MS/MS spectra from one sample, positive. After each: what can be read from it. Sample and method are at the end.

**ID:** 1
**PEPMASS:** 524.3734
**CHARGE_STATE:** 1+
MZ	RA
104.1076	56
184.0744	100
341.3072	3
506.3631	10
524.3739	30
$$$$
Level 3: LPC 18:0 | C26H54NO7P | [M+H]+. Branching and the place of the chain on the backbone are not determined. Eluted at 9.4 min.
Peaks:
- 524.3739: C26H55NO7P+ precursor
- 506.3631: C26H53NO6P+ loss of H2O
- 184.0744: C5H15NO4P+
- 104.1076: C5H14NO+

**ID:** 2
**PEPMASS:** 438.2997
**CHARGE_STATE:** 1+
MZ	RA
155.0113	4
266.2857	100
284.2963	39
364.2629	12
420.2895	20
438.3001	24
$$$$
Lipid LPE O-16:1 (C21H44NO6P, [M+H]+), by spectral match. Belongs to ether lysophosphatidylethanolamine. Eluted at 8.6 min.
Peaks:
- 438.3001: C21H45NO6P+ precursor
- 420.2895: C21H43NO5P+ loss of H2O
- 364.2629: C18H39NO4P+ loss of C3H6O2
- 284.2963: C18H38NO+
- 266.2857: C18H36N+
- 155.0113: C3H8O5P+

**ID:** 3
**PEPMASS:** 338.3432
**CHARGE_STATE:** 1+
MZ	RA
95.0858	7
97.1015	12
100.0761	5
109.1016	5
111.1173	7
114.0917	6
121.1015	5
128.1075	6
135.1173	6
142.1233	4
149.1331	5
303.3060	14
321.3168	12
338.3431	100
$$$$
Likely formula C22H43NO ([M+H]+, ion C22H44NO+). Class: Fatty Acyls. (p = 0.97). Eluted at 14.4 min.
Peaks:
- 338.3431: C22H44NO+ precursor
- 321.3168: C22H41O+ loss of NH3
- 303.3060: C22H39+ loss of H2O + NH3
- 149.1331: C11H17+
- 142.1233: C8H16NO+
- 135.1173: C10H15+
- 128.1075: C7H14NO+
- 121.1015: C9H13+
- 114.0917: C6H12NO+
- 111.1173: C8H15+
- 109.1016: C8H13+
- 100.0761: C5H10NO+
- 97.1015: C7H13+
- 95.0858: C7H11+

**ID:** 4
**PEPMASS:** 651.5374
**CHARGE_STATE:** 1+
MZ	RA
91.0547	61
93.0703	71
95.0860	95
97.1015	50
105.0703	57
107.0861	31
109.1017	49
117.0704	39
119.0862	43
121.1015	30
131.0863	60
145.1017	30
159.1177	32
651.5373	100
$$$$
Likely formula C43H72O5 ([M+H-H2O]+, ion C43H71O4+). Class: Glycerolipids. (p = 0.94). Eluted at 15.4 min.
Peaks:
- 651.5373: C43H71O4+ precursor
- 159.1177: C12H15+
- 145.1017: C11H13+
- 131.0863: C10H11+
- 121.1015: C9H13+
- 119.0862: C9H11+
- 117.0704: C9H9+
- 109.1017: C8H13+
- 107.0861: C8H11+
- 105.0703: C8H9+
- 97.1015: C7H13+
- 95.0860: C7H11+
- 93.0703: C7H9+
- 91.0547: C7H7+

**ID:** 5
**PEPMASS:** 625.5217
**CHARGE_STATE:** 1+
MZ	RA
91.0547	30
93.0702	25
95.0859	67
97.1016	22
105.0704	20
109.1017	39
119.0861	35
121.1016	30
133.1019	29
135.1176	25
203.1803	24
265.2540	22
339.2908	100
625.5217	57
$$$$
Likely formula C41H70O5 ([M+H-H2O]+, ion C41H69O4+). Class: Glycerolipids. (p = 0.98). Eluted at 15.2 min.
Peaks:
- 625.5217: C41H69O4+ precursor
- 339.2908: C21H39O3+
- 265.2540: C18H33O+
- 203.1803: C15H23+
- 135.1176: C10H15+
- 133.1019: C10H13+
- 121.1016: C9H13+
- 119.0861: C9H11+
- 109.1017: C8H13+
- 105.0704: C8H9+
- 97.1016: C7H13+
- 95.0859: C7H11+
- 93.0702: C7H9+
- 91.0547: C7H7+

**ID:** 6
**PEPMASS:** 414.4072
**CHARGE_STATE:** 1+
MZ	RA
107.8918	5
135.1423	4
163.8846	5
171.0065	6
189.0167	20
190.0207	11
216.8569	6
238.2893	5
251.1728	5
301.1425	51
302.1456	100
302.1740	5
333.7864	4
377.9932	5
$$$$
No annotation. Eluted at 11.9 min.

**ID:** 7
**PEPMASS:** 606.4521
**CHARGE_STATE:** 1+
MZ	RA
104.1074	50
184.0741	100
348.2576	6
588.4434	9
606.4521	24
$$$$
LPC 24:1, C32H64NO7P, [M+H]+; lysophosphatidylcholine by its class-specific fragments. Eluted at 13.5 min.
Peaks:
- 606.4521: C32H65NO7P+ precursor
- 588.4434: C32H63NO6P+ loss of H2O
- 184.0741: C5H15NO4P+
- 104.1074: C5H14NO+

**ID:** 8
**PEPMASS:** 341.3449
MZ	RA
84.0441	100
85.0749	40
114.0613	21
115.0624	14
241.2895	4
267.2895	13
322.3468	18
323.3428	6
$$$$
Unknown. Eluted at 6.9 min.

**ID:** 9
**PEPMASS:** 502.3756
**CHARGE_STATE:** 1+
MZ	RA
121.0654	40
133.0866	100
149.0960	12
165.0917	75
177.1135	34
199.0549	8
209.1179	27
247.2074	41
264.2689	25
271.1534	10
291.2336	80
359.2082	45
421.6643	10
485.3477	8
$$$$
The ion is C27H52NO7+. Class: Benzene and substituted derivatives. (p = 1.00). Eluted at 14.7 min.
Peaks:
- 485.3477: C27H49O7+ loss of NH3
- 359.2082: C18H31O7+
- 264.2689: C18H34N+
- 247.2074: C17H27O+
- 209.1179: C12H17O3+
- 165.0917: C10H13O2+
- 149.0960: C10H13O+
- 121.0654: C8H9O+

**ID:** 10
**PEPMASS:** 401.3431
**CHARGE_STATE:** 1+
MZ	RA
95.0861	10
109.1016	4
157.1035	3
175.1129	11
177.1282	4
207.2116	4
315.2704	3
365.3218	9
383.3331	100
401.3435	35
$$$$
The ion is C27H45O2+. Class: Steroids and steroid derivatives. (p = 1.00). Eluted at 11.3 min.
Peaks:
- 401.3435: C27H45O2+ precursor
- 383.3331: C27H43O+ loss of H2O
- 365.3218: C27H41+ loss of 2 H2O
- 175.1129: C12H15O+
- 95.0861: C7H11+

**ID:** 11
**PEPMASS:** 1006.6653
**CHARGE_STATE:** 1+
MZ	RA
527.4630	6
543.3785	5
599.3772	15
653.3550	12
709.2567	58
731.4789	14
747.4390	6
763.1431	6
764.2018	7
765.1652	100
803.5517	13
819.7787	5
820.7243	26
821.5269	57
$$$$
Unknown. Eluted at 12.3 min.

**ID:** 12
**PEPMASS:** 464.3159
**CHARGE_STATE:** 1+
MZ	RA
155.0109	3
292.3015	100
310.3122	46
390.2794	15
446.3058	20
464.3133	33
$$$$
[M+H]+ of LPE O-18:2, C23H46NO6P. (p = 0.95). Eluted at 8.7 min.
Peaks:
- 464.3133: C23H47NO6P+ precursor
- 446.3058: C23H45NO5P+ loss of H2O
- 390.2794: C20H41NO4P+ loss of C3H6O2
- 310.3122: C20H40NO+
- 292.3015: C20H38N+

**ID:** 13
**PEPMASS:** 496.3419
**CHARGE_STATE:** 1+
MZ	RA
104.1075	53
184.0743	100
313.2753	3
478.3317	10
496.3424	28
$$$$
Lipid: LPC 16:0 (C24H50NO7P, [M+H]+). Eluted at 7.8 min.
Peaks:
- 496.3424: C24H51NO7P+ precursor
- 478.3317: C24H49NO6P+ loss of H2O
- 184.0743: C5H15NO4P+
- 104.1075: C5H14NO+

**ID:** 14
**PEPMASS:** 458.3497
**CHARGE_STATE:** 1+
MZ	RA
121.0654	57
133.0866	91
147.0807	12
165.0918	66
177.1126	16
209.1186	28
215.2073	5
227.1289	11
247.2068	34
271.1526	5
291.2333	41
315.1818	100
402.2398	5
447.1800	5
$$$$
Likely formula C25H44O6 ([M+NH4]+, ion C25H48NO6+). Class: Benzene and substituted derivatives. (p = 0.98). Eluted at 7.2 min.
Possible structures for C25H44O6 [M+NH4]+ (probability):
- CCCCCCC(C)(C)c1ccc(OCCOCCOCCOCCOCCO)cc1 (0.43)
- CCCCCCCCCc1ccc(OCCOCCOCCOCCOCCO)cc1 (0.11)
- CCCCCC(C)(CC)c1ccc(OCCOCCOCCOCCOCCO)cc1 (0.04)
- CCC(C)CCC(CC)c1ccc(OCCOCCOCCOCCOCCO)cc1 (0.04)
- other (0.38)
Peaks:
- 315.1818: C16H27O6+
- 247.2068: C17H27O+
- 227.1289: C12H19O4+
- 209.1186: C12H17O3+
- 165.0918: C10H13O2+
- 147.0807: C10H11O+
- 121.0654: C8H9O+

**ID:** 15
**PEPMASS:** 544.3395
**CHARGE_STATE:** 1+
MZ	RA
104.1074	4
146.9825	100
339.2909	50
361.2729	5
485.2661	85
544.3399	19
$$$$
Likely formula C26H52NO7P ([M+Na]+, ion C26H52NNaO7P+). Class: Glycerophospholipids. (p = 0.99). Eluted at 7.7 min.
Peaks:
- 544.3399: C26H52NNaO7P+ precursor
- 485.2661: C23H43NaO7P+ loss of C3H9N
- 361.2729: C21H38NaO3+
- 339.2909: C21H39O3+
- 146.9825: C2H5NaO4P+

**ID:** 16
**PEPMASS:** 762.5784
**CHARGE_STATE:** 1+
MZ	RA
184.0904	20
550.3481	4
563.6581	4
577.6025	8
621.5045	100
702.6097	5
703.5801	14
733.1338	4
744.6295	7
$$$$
No confident match or formula. Eluted at 16.6 min.

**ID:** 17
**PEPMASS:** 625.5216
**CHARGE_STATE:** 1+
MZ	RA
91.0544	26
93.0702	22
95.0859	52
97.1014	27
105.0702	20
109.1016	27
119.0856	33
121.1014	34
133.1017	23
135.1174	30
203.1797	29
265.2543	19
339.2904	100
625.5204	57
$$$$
Likely formula C41H70O5 ([M+H-H2O]+, ion C41H69O4+). Class: Glycerolipids. (p = 0.98). Eluted at 15.5 min.
Peaks:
- 625.5204: C41H69O4+ precursor
- 339.2904: C21H39O3+
- 265.2543: C18H33O+
- 203.1797: C15H23+
- 135.1174: C10H15+
- 133.1017: C10H13+
- 121.1014: C9H13+
- 119.0856: C9H11+
- 109.1016: C8H13+
- 105.0702: C8H9+
- 97.1014: C7H13+
- 95.0859: C7H11+
- 93.0702: C7H9+
- 91.0544: C7H7+

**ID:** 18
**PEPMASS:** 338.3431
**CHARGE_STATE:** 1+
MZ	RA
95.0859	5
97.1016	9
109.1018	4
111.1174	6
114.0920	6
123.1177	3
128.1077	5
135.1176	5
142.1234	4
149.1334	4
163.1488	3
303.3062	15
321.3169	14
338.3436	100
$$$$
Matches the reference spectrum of FA 22:1 amide: C22H43NO, ion [M+H]+. (fatty acid amide). Eluted at 13.7 min.
Peaks:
- 338.3436: C22H44NO+ precursor
- 321.3169: C22H41O+ loss of NH3
- 303.3062: C22H39+ loss of H2O + NH3
- 163.1488: C12H19+
- 149.1334: C11H17+
- 142.1234: C8H16NO+
- 135.1176: C10H15+
- 128.1077: C7H14NO+
- 123.1177: C9H15+
- 114.0920: C6H12NO+
- 111.1174: C8H15+
- 109.1018: C8H13+
- 97.1016: C7H13+
- 95.0859: C7H11+

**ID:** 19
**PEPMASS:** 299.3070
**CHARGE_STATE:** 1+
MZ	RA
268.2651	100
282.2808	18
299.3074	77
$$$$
Likely formula C18H38N2O ([M+H]+, ion C18H39N2O+). (p = 1.00). Eluted at 7.2 min.
Possible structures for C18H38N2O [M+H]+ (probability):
- N-[3-(methylamino)propyl]tetradecanamide, CCCCCCCCCCCCCC(=O)NCCCNC (0.39)
- other (0.61)
Peaks:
- 299.3074: C18H39N2O+ precursor
- 282.2808: C18H36NO+ loss of NH3
- 268.2651: C17H34NO+ loss of CH5N

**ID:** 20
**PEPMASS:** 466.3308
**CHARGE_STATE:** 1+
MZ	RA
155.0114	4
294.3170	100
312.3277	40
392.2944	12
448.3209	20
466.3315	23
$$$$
Likely formula C23H48NO6P ([M+H]+, ion C23H49NO6P+). Class: Glycerophospholipids. (p = 0.98). Eluted at 10.4 min.
Peaks:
- 466.3315: C23H49NO6P+ precursor
- 448.3209: C23H47NO5P+ loss of H2O
- 392.2944: C20H43NO4P+ loss of C3H6O2
- 312.3277: C20H42NO+
- 294.3170: C20H40N+

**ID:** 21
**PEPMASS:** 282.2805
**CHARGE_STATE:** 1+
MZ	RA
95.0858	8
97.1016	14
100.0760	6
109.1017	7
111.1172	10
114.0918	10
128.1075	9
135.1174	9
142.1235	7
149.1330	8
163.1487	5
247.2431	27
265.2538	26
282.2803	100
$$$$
C18H35NO, seen as [M+H]+: FA 18:1 amide. Belongs to fatty acid amide. Eluted at 9.7 min.
Peaks:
- 282.2803: C18H36NO+ precursor
- 265.2538: C18H33O+ loss of NH3
- 247.2431: C18H31+ loss of H2O + NH3
- 149.1330: C11H17+
- 142.1235: C8H16NO+
- 135.1174: C10H15+
- 128.1075: C7H14NO+
- 114.0918: C6H12NO+
- 111.1172: C8H15+
- 109.1017: C8H13+
- 100.0760: C5H10NO+
- 97.1016: C7H13+
- 95.0858: C7H11+

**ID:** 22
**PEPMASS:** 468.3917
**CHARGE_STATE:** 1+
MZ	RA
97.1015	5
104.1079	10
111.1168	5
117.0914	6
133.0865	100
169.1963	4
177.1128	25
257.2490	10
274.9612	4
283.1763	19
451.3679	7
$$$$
Likely formula C24H50O7 ([M+NH4]+, ion C24H54NO7+). Class: Organooxygen compounds. (p = 0.98). Eluted at 7.6 min.
Possible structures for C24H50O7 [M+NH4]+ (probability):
- Hexaethylene glycol monododecyl ether, CCCCCCCCCCCCOCCOCCOCCOCCOCCOCCO (0.55)
- other (0.45)
Peaks:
- 283.1763: C12H27O7+
- 257.2490: C16H33O2+
- 169.1963: C12H25+
- 117.0914: C6H13O2+
- 111.1168: C8H15+
- 97.1015: C7H13+

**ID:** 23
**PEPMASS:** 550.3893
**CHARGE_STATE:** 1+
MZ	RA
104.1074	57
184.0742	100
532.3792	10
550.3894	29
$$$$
LPC 20:1, C28H56NO7P, [M+H]+; lysophosphatidylcholine by its class-specific fragments. The chain is known only by its carbons and double bonds. Eluted at 9.4 min.
Peaks:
- 550.3894: C28H57NO7P+ precursor
- 532.3792: C28H55NO6P+ loss of H2O
- 184.0742: C5H15NO4P+
- 104.1074: C5H14NO+

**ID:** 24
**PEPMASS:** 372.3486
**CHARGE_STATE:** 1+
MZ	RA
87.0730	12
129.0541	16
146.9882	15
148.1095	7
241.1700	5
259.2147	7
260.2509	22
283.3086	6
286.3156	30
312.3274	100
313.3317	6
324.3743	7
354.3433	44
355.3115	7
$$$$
The ion is C22H46NO3+. (p = 0.97). Eluted at 12.4 min.
Peaks:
- 312.3274: C20H42NO+ loss of C2H4O2
- 260.2509: C19H32+•
- 129.0541: C6H9O3+

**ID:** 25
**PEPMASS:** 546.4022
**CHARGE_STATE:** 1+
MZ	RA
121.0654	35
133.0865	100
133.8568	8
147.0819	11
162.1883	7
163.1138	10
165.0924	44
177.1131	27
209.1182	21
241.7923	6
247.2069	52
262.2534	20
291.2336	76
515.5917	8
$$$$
The ion is C29H56NO8+. (p = 1.00). Eluted at 14.7 min.
Peaks:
- 291.2336: C19H31O2+
- 262.2534: C18H32N+
- 247.2069: C17H27O+
- 209.1182: C12H17O3+
- 165.0924: C10H13O2+
- 147.0819: C10H11O+
- 121.0654: C8H9O+

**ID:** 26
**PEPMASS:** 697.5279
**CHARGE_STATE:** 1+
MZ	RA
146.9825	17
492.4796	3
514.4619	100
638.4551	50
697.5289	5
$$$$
[M+Na]+ of SM 32:1;O2, C37H75N2O6P. (p = 0.97). Eluted at 16.2 min.
Peaks:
- 697.5289: C37H75N2NaO6P+ precursor
- 638.4551: C34H66NNaO6P+ loss of C3H9N
- 146.9825: C2H5NaO4P+

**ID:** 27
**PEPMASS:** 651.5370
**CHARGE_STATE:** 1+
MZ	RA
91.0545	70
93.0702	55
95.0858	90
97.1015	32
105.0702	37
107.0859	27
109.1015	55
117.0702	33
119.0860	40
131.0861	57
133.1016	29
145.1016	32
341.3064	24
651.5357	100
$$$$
The ion is C43H71O4+. Class: Glycerolipids. (p = 0.97). Eluted at 16.9 min.
Peaks:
- 651.5357: C43H71O4+ precursor
- 341.3064: C21H41O3+
- 145.1016: C11H13+
- 133.1016: C10H13+
- 131.0861: C10H11+
- 119.0860: C9H11+
- 117.0702: C9H9+
- 109.1015: C8H13+
- 107.0859: C8H11+
- 105.0702: C8H9+
- 97.1015: C7H13+
- 95.0858: C7H11+
- 93.0702: C7H9+
- 91.0545: C7H7+

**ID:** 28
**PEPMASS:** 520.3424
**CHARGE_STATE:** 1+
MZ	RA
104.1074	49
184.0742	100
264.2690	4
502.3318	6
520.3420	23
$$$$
Level 3: LPC 18:2 | C26H50NO7P | [M+H]+. Eluted at 7.0 min.
Peaks:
- 520.3420: C26H51NO7P+ precursor
- 502.3318: C26H49NO6P+ loss of H2O
- 264.2690: C18H34N+
- 184.0742: C5H15NO4P+
- 104.1074: C5H14NO+

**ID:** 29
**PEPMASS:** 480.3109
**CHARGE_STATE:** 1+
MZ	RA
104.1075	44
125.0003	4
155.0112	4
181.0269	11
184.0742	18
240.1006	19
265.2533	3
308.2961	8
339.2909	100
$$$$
The ion is C23H47NO7P+. Class: Glycerophospholipids. (p = 1.00). Eluted at 8.1 min.
Peaks:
- 339.2909: C21H39O3+
- 308.2961: C20H38NO+
- 240.1006: C8H19NO5P+
- 184.0742: C5H15NO4P+
- 181.0269: C5H10O5P+
- 155.0112: C3H8O5P+
- 104.1075: C5H14NO+

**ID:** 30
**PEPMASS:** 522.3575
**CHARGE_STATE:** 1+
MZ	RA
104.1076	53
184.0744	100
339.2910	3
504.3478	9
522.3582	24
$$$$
lysophosphatidylcholine; LPC 18:1; C26H52NO7P; [M+H]+. Double-bond position and branching are not determined. Eluted at 8.1 min.
Peaks:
- 522.3582: C26H53NO7P+ precursor
- 504.3478: C26H51NO6P+ loss of H2O
- 184.0744: C5H15NO4P+
- 104.1076: C5H14NO+

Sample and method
Source: Homo sapiens
MS platform: LTQ Orbitrap Velos
Sample: time: 48 h; treatment: empty vector control (PLVX); strain: HEK293T; material: cells
Data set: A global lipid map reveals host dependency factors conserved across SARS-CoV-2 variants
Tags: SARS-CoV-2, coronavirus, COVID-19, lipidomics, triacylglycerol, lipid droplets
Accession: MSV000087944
